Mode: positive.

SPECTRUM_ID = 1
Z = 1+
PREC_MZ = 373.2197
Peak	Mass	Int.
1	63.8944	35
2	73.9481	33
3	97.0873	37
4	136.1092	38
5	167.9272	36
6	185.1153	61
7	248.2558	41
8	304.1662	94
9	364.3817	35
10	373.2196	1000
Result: No annotation. Retention time: 1378 s.

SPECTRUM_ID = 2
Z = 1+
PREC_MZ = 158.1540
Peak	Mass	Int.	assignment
1	52.0210	26
2	54.0574	16
3	57.0703	19	C4H9+
4	90.9767	15
5	102.0914	186	C5H12NO+ loss of C4H8
6	140.1151	20
7	158.1540	1000	C9H20NO+ (precursor)
Result: Ion C9H20NO+, likely [M+H]+ of C9H19NO; structure open. Estimated probability 0.94. Retention time: 1390 s.

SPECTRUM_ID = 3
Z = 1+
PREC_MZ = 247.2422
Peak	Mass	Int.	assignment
1	58.9337	29
2	67.0545	66	C5H7+
3	78.8936	28
4	79.0544	48	C6H7+
5	80.0667	26
6	81.0699	95	C6H9+
7	93.0699	78	C7H9+
8	95.0855	137	C7H11+
9	107.0857	95	C8H11+
10	109.1013	77	C8H13+
11	121.1013	401	C9H13+
12	123.1168	35	C9H15+
13	135.1169	271	C10H15+
14	137.1327	46	C10H17+
15	149.1325	133	C11H17+ loss of C7H14
16	163.1484	55	C12H19+ loss of C6H12
17	191.1798	41	C14H23+ loss of C4H8
18	192.9925	29
19	199.2510	31
20	215.1281	205
21	215.9903	39
22	243.9235	26
23	247.2423	1000	C18H31+ (precursor)
Result: Composition C18H31+; not identified further. Estimated probability 1.00. Retention time: 1419 s.

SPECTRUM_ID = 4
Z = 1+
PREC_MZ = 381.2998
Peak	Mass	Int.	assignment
1	55.0546	38	C4H7+
2	57.0702	37	C4H9+
3	66.8956	24
4	67.0544	97	C5H7+
5	69.0700	126	C5H9+
6	71.0857	47	C5H11+
7	81.0700	140	C6H9+
8	83.0856	152	C6H11+
9	93.0698	37	C7H9+
10	95.0855	133	C7H11+
11	97.1012	92	C7H13+
12	107.0854	30	C8H11+
13	109.1013	134	C8H13+
14	110.9862	25
15	111.1169	62	C8H15+
16	121.1013	103	C9H13+
17	123.1168	38	C9H15+
18	135.1169	74	C10H15+
19	149.1326	36	C11H17+
20	165.1640	27	C12H21+
21	186.9351	28
22	215.1826	149
23	247.2420	52	C18H31+
24	265.2530	188	C18H33O+
25	304.1602	52
26	304.1800	44
27	353.1796	30
28	381.2999	1000	C23H41O4+ (precursor)
Result: Composition C23H41O4+; not identified further. Estimated probability 0.97. Retention time: 1463 s.

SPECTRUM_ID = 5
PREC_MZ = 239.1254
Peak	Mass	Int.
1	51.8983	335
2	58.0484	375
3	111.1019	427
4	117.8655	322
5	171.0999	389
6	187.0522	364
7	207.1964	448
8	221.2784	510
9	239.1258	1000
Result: Unassigned. Retention time: 1471 s.

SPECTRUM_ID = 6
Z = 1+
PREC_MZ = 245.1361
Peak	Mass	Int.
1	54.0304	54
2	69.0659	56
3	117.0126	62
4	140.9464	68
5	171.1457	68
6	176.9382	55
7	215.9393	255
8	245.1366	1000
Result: Unknown. Retention time: 1484 s.

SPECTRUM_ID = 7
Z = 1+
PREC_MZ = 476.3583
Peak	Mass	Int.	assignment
1	69.0700	39
2	81.0701	38
3	83.0856	41	C6H11+
4	95.0855	74	C7H11+
5	97.1014	40	C7H13+
6	109.1013	45	C8H13+
7	117.0547	434	C5H9O3+
8	121.1013	42	C9H13+
9	159.0655	59	C7H11O4+
10	247.2422	27
11	265.2532	74	C18H33O+
12	304.1716	31
13	339.2896	259	C21H39O3+
14	381.2718	23
15	381.3002	1000	C23H41O4+ loss of C2H9NO3
16	441.3208	36
Result: Ion C25H50NO7+, likely [M+NH4]+ of C25H46O7; structure open. Estimated probability 0.99. Retention time: 1502 s.
Possible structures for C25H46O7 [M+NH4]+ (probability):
CCCCCCCCCCCCCCCC(CC(=O)OC(CO)COC(C)=O)OC(C)=O, p=9%
not listed, p=91%

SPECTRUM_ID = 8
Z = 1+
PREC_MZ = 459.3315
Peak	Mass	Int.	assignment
1	57.0338	46	C3H5O+
2	69.0700	48	C5H9+
3	81.0699	50	C6H9+
4	83.0856	66	C6H11+
5	95.0858	72	C7H11+
6	97.1012	55	C7H13+
7	109.1015	45	C8H13+
8	111.0806	21
9	111.1171	33
10	117.0547	403	C5H9O3+
11	121.1013	43	C9H13+
12	123.1170	30
13	135.1169	51	C10H15+
14	149.1325	37
15	151.1478	26
16	159.0652	111	C7H11O4+
17	247.2421	33
18	265.2524	113	C18H33O+
19	304.1638	38
20	339.2896	212	C21H39O3+
21	381.3001	1000	C23H41O4+ loss of C2H6O3
22	381.3293	22
23	441.3209	24
Result: Ion C25H47O7+, likely [M+H]+ of C25H46O7; structure open. Estimated probability 0.99. Retention time: 1506 s.
Possible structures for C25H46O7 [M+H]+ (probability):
CCCCCCCCCCCCCCCC(CC(=O)OC(CO)COC(C)=O)OC(C)=O, p=9%
not listed, p=91%

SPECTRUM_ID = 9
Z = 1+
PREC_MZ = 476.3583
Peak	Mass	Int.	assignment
1	57.0338	39
2	83.0857	39
3	95.0856	61	C7H11+
4	109.1014	28
5	117.0547	406	C5H9O3+
6	121.1014	51	C9H13+
7	135.1170	31
8	159.0656	82	C7H11O4+
9	216.2676	25
10	237.9058	24
11	247.2424	25
12	265.0771	24
13	265.2529	56	C18H33O+
14	304.1702	40
15	339.2896	224	C21H39O3+
16	381.2717	33
17	381.3000	1000	C23H41O4+ loss of C2H9NO3
18	441.3244	36
19	465.0817	25
Result: Ion C25H50NO7+, likely [M+NH4]+ of C25H46O7; structure open. Estimated probability 0.99. Retention time: 1524 s.
Possible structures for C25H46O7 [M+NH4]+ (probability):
CCCCCCCCCCCCCCCC(CC(=O)OC(CO)COC(C)=O)OC(C)=O, p=9%
not listed, p=91%

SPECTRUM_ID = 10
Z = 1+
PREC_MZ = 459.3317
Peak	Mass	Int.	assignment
1	53.0812	50
2	69.0701	62	C5H9+
3	83.0859	66	C6H11+
4	95.0856	135	C7H11+
5	117.0546	418	C5H9O3+
6	136.0931	59
7	159.0657	138	C7H11O4+
8	238.0328	72
9	265.2531	140	C18H33O+
10	304.1781	127
11	339.2899	265	C21H39O3+
12	381.3001	1000	C23H41O4+ loss of C2H6O3
Result: Ion C25H47O7+, likely [M+H]+ of C25H46O7; structure open. Estimated probability 0.97. Retention time: 1528 s.
Possible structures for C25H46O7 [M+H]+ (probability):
CCCCCCCCCCCCCCCC(CC(=O)OC(CO)COC(C)=O)OC(C)=O, p=9%
not listed, p=91%

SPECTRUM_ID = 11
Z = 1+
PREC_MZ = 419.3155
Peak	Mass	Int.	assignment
1	57.0702	146	C4H9+
2	71.0857	369	C5H11+
3	85.1013	245	C6H13+
4	93.9614	24
5	105.0476	22
6	110.1196	22
7	127.1484	42	C9H19+
8	149.0236	1000	C8H5O3+
9	167.0342	57	C8H7O4+
10	168.0443	25
11	304.1680	41
12	412.9346	21
Result: Level 4: C26H43O4+. Retention time: 1530 s.

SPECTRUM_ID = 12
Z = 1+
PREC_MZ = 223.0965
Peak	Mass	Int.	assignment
1	54.0447	51
2	62.0068	76
3	71.8755	68
4	149.0236	1000	C8H5O3+ loss of C4H10O
5	177.0548	197	C10H9O3+ loss of C2H6O
6	223.0946	125	C12H15O4+ (precursor)
Result: Ion C12H15O4+, likely [M+H]+ of C12H14O4; structure open. Estimated probability 0.91. Retention time: 1551 s.
Possible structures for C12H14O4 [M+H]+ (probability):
Diethyl phthalate, CCOC(=O)c1ccccc1C(=O)OCC, p=49%
Monobutyl phthalate, CCCCOC(=O)c1ccccc1C(=O)O, p=3%
not listed, p=48%

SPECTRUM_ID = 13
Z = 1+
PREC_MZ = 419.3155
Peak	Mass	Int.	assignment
1	55.0547	23
2	57.0688	20
3	57.0701	110	C4H9+
4	71.0856	375	C5H11+
5	85.1013	231	C6H13+
6	127.1480	29
7	149.0234	1000	C8H5O3+
8	167.0340	43	C8H7O4+
9	167.9484	20
10	293.1749	22
11	304.1585	23
12	304.1773	22
Result: Level 4: C26H43O4+. Retention time: 1552 s.

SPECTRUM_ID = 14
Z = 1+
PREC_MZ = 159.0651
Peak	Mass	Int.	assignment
1	57.0338	316	C3H5O+
2	71.0492	65	C4H7O+ loss of C3H4O3
3	74.0481	58
4	81.0700	98	C6H9+ loss of CH2O4
5	90.9768	83
6	95.0857	101
7	111.8524	64
8	117.0548	91	C5H9O3+ loss of C2H2O
9	159.0652	1000	C7H11O4+ (precursor)
Result: Composition C7H11O4+; not identified further. Estimated probability 1.00. Retention time: 1568 s.
Possible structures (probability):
[(E)-3-acetyloxyprop-2-enyl] acetate, CC(=O)OC=CCOC(C)=O as [M+H]+, p=6%
Glyceryl diacetate, CC(=O)OCC(CO)OC(C)=O as [M+H-H2O]+, p=4%
2-acetyloxyprop-1-enyl acetate, CC(=O)OC=C(C)OC(C)=O as [M+H]+, p=3%
not listed, p=87%

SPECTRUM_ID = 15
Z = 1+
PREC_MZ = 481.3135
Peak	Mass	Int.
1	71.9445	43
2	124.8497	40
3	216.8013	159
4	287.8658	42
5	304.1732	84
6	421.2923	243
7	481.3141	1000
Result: Not annotated. Retention time: 1582 s.

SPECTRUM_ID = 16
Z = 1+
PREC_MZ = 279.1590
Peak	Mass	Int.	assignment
1	56.0093	29
2	57.0702	38
3	59.8898	30
4	67.0649	26
5	87.0438	28
6	149.0235	1000	C8H5O3+
7	167.0340	39
8	214.7752	98
9	214.7882	138
10	218.2196	28
11	279.1566	49	C16H23O4+ (precursor)
Result: Ion C16H23O4+, likely [M+H]+ of C16H22O4; structure open. Estimated probability 0.96. Retention time: 1850 s.
Possible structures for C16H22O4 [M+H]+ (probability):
Dibutyl phthalate, CCCCOC(=O)c1ccccc1C(=O)OCCCC, p=30%
Diisobutyl phthalate, CC(C)COC(=O)c1ccccc1C(=O)OCC(C)C, p=9%
Octyl hydrogen phthalate, CCCCCCCCOC(=O)c1ccccc1C(=O)O, p=5%
not listed, p=56%

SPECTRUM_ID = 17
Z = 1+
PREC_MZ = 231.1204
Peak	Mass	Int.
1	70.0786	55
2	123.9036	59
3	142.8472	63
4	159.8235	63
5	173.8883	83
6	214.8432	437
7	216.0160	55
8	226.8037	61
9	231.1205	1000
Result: Unassigned. Retention time: 1865 s.

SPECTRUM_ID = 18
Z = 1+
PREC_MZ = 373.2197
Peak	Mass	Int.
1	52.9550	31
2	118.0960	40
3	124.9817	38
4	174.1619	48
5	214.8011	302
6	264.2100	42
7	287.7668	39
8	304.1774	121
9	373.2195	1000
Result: Unknown. Retention time: 1933 s.

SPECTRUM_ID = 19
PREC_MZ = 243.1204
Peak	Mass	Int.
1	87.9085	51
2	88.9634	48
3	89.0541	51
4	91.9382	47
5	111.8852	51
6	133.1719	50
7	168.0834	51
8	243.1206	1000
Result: Unassigned. Retention time: 1939 s.

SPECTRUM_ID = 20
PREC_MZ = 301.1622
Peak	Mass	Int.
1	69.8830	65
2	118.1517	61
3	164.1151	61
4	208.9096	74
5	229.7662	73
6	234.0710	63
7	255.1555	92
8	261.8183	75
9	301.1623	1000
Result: No annotation. Retention time: 2062 s.

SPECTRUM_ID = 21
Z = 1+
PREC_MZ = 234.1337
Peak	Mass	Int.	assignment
1	69.0700	54	C5H9+
2	73.9116	47
3	74.0078	48
4	97.9337	58
5	111.0440	98	C6H7O2+
6	111.1170	113	C8H15+
7	155.0704	227	C8H11O3+ loss of C2H9NO2
8	170.0125	63
9	173.0810	452	C8H13O4+ loss of C2H7NO
10	199.0971	85	C10H15O4+ loss of H2O + NH3
11	216.0417	294
12	217.1074	1000	C10H17O5+ loss of NH3
Result: Lactone G (AA-DEG), O=C1CCCCC(=O)OCCOCCO1 or a close isomer (C10H16O5, [M+NH4]+). Estimated probability 0.90. Retention time: 2097 s.
Possible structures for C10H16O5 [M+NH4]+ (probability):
Lactone G (AA-DEG), O=C1CCCCC(=O)OCCOCCO1, p=44%
not listed, p=56%

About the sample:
Mass spectrometer: Q Exactive HF
Sample: run type: blank; method: positive mode LC-MS/MS, Q Exactive HF
Title: DOM Interlab-LCMS 2021 - Lab24
